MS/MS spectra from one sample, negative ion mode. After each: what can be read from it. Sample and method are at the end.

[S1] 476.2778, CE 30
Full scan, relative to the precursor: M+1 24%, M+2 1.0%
214.0485 2
279.2329 100 C18H31O2-
280.2362 3
476.2778 4 precursor
Interpretation: Level 3: LPE 18:2 | C23H44NO7P | [M-H]-. Double-bond position and branching are not determined. Retention time: 151 s.

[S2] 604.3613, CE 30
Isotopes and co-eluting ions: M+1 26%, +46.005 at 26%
98.9072 17
115.0401 24 C5H7O3-
143.0712 100 C7H11O3-
269.2484 32 C17H33O2-
281.2492 58 C18H33O2-
466.0543 17
494.8236 18
604.3652 30 precursor
Interpretation: Precursor ion composition C30H55NO9P-; no structure assigned. Retention time: 225 s.

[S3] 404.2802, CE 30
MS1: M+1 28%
59.0138 100 C2H3O2-
85.0001 3
104.9179 3
121.0298 12 C7H5O2-
200.2528 3
Interpretation: C24H38NO4-; most likely C24H39NO4 as [M-H]-. No structure assigned. Retention time: 168 s.

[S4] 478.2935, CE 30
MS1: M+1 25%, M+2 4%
214.0486 3
281.2487 100 C18H33O2-
282.2519 3
478.2943 5 precursor
Interpretation: Composition C23H45NO7P-; not identified further. May be an in-source fragment. Retention time: 192 s.

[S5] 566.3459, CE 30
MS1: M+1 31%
224.0693 10 C7H15NO5P-
242.0799 2
267.2329 100 C17H31O2-
268.2365 5
492.3096 57 C24H47NO7P-
493.3134 4
Interpretation: Composition C27H53NO9P-; not identified further. Retention time: 171 s.

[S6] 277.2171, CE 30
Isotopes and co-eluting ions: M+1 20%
59.0137 2 C2H3O2-
135.9632 1
233.2264 1
277.2172 100 precursor
Interpretation: C18H29O2-; most likely C18H30O2 as [M-H]-. No structure assigned. Class: Fatty Acyls. Retention time: 221 s.

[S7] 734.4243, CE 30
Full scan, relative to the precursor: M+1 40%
91.9963 10
109.0660 100 C7H9O-
153.0555 63 C8H9O3-
171.0672 22 C8H11O4-
185.0821 12 C9H13O4-
185.8948 9
187.8387 12
281.2491 90 C18H33O2-
298.0775 10
506.3249 30 C25H49NO7P-
660.3900 50 C33H59NO10P-
661.3856 12
Interpretation: Composition C36H65NO12P-; not identified further. Retention time: 191 s.

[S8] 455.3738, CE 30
59.0138 80 C2H3O2-
93.0026 18
258.2292 17
395.3531 39 C25H47O3-
421.3677 79
437.3624 100 C27H49O4-
Interpretation: Composition C27H51O5-; not identified further. Retention time: 230 s.

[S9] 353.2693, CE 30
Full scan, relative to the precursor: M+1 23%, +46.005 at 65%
59.0139 33 C2H3O2-
107.1117 30
165.0927 26 C10H13O2-
353.2695 100 precursor
Interpretation: Composition C21H37O4-; not identified further. Retention time: 164 s.

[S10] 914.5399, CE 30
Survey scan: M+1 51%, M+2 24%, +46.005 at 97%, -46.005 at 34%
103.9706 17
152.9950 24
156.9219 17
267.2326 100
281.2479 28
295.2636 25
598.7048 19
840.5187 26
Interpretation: Unassigned. Retention time: 234 s.

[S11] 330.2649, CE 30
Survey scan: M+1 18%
57.9532 3
59.0138 100 C2H3O2-
59.9543 3
318.8611 3
Interpretation: Composition C18H36NO4-; not identified further. Retention time: 172 s.

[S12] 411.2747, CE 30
59.0138 100 C2H3O2-
96.9299 11
147.0066 11
Interpretation: Composition C23H39O6-; not identified further. Retention time: 198 s.

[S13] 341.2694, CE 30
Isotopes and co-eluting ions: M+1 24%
59.0138 89 C2H3O2-
281.2485 100 C18H33O2-
299.2591 47 C18H35O3-
341.2682 24 precursor
Interpretation: Composition C20H37O4-; not identified further. Retention time: 228 s.

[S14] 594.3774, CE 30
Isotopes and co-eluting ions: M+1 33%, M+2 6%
224.0692 10 C7H15NO5P-
295.2642 100 C19H35O2-
296.2680 6
520.3411 50 C26H51NO7P-
521.3428 5
Interpretation: Composition C29H57NO9P-; not identified further. Retention time: 225 s.

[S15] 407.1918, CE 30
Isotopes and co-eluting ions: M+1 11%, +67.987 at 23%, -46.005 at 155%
59.0137 100 C2H3O2-
61.9189 53
87.0083 96 C3H3O3-
100.1386 58
Interpretation: Composition C18H31O10-; not identified further. Retention time: 204 s.

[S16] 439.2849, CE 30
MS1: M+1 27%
338.2253 5 C23H30O2-•
339.2329 2 C23H31O2-
382.2150 4 C24H30O4-•
395.2955 32 C27H39O2-
396.3010 1
439.2853 100 precursor
Interpretation: C28H39O4-; most likely C28H40O4 as [M-H]-. No structure assigned. Retention time: 177 s.

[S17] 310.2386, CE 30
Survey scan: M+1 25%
86.0250 54 C3H4NO2-
93.8991 14
98.0248 19 C4H4NO2-
162.1010 14
171.8986 14
252.2314 21
280.2278 100 C17H30NO2-
Interpretation: C18H32NO3-; most likely C18H33NO3 as [M-H]-. No structure assigned. Retention time: 201 s.
Possible structures for C18H33NO3 [M-H]- (probability): CCCCCCCCCCCCC=CC1OC(=O)NC1CO (in silico): 0.08; C14-homoserine lactone, CCCCCCCCCCCCCC(=O)NC1CCOC1=O: 0.04; none of these: 0.88

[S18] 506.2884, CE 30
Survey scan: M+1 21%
61.9884 5
152.9957 5 C3H6O5P-
242.0458 4
252.9802 4
281.2486 100 C18H33O2-
282.2508 4
284.9742 4
349.8810 4
506.2914 11 precursor
Interpretation: C24H45NO8P-; most likely C24H46NO8P as [M-H]-. No structure assigned. Class: Glycerophospholipids. Retention time: 156 s.
Possible structures for C24H46NO8P [M-H]- (probability): CCCCCCCCC=CCCCCCCCC(=O)OCC(COP(=O)(O)OCCN)OC=O (in silico): 0.15; CCCCCCCCC=CCCCCCCCC(=O)OC(COC=O)COP(=O)(O)OCCN (in silico): 0.08; none of these: 0.77

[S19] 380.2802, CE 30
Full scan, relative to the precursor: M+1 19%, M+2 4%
59.0139 100 C2H3O2-
217.0030 2
Interpretation: Composition C22H38NO4-; not identified further. Retention time: 178 s.

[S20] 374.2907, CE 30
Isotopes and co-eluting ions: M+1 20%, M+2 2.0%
59.0138 38 C2H3O2-
70.0297 15 C3H4NO-
225.2222 7 C15H29O-
254.2488 3
266.2489 6 C17H32NO-
282.2443 4 C17H32NO2-
286.2750 11 C17H36NO2-
314.2701 100 C18H36NO3-
Interpretation: Composition C20H40NO5-; not identified further. Retention time: 195 s.

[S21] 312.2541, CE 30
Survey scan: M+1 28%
59.0138 5 C2H3O2-
62.9147 2
86.0245 47 C3H4NO2-
89.9277 3
91.0219 4
268.2660 7
277.7918 2
282.2437 100 C17H32NO2-
283.2488 5
285.8094 2
Interpretation: Composition C18H34NO3-; not identified further. Retention time: 219 s.

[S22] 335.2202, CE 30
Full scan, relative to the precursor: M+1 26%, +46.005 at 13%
59.0138 18 C2H3O2-
100.8696 7
198.0668 5
237.0484 7
237.2418 6
253.2169 100 C16H29O2-
255.1504 6
295.7108 6
324.2675 5
335.2204 12 precursor
Interpretation: Composition C18H32NaO4-; not identified further. This ion alone may not settle the call. Retention time: 241 s.

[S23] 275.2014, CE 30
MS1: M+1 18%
57.0346 2 C3H5O-
59.0138 10 C2H3O2-
82.9840 2
87.0085 3
98.1032 2
99.0453 3 C5H7O2-
177.1644 4 C13H21-
231.2121 9 C17H27-
257.1915 3 C18H25O-
263.9408 2
275.2015 100 precursor
Interpretation: Composition C18H27O2-; not identified further. Retention time: 193 s.

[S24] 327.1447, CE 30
59.0138 100 C2H3O2-
89.0603 40 C4H9O2-
206.9701 44
Interpretation: Composition C16H23O7-; not identified further. Retention time: 190 s.

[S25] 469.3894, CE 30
59.0138 34 C2H3O2-
451.3778 19
469.3926 100 precursor
Interpretation: Composition C28H53O5-; not identified further. Retention time: 223 s.

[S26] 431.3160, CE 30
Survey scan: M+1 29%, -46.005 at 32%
59.0138 18 C2H3O2-
87.0087 7 C3H3O3-
98.0697 3
101.0608 8 C5H9O2-
121.0658 100 C8H9O-
137.0605 5 C8H9O2-
139.0767 4
141.0811 4
143.0714 5 C7H11O3-
255.2317 4
275.2376 4
284.2906 3
315.2706 6
328.2412 4
395.2957 13 C27H39O2-
413.3083 8
431.3199 4 precursor
Interpretation: Composition C27H43O4-; not identified further. Class: Steroids and steroid derivatives. Retention time: 239 s.

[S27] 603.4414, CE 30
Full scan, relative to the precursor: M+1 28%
203.1811 3
257.2278 21 C19H29-
258.2315 2
301.2171 100 C20H29O2-
302.2199 6
398.3131 3
Interpretation: Composition C40H59O4-; not identified further. Retention time: 215 s.

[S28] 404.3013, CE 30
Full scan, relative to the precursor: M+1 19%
59.0138 100 C2H3O2-
61.9883 3
86.0245 26 C3H4NO2-
108.8678 2
220.2375 3
266.2512 3
268.2651 6 C17H34NO-
282.2034 2
282.2438 96 C17H32NO2-
312.2542 29 C18H34NO3-
Interpretation: Composition C21H42NO6-; not identified further. This ion alone may not settle the call. Retention time: 216 s.

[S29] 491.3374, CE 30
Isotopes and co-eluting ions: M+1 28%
54.0128 10
59.0138 32 C2H3O2-
61.9886 11
87.0089 12 C3H3O3-
116.9532 9
121.0660 100 C8H9O-
259.9425 11
295.2651 19 C19H35O2-
335.8685 9
395.2953 14 C27H39O2-
413.3049 15 C27H41O3-
431.3149 20
Interpretation: Ion formula probably C29H47O6-. Retention time: 240 s.

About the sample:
Mass spectrometer: Thermo Orbitrap ID-X Tribrid
Run type: pooled QC
Method: negative mode lipidomics, C18
Sample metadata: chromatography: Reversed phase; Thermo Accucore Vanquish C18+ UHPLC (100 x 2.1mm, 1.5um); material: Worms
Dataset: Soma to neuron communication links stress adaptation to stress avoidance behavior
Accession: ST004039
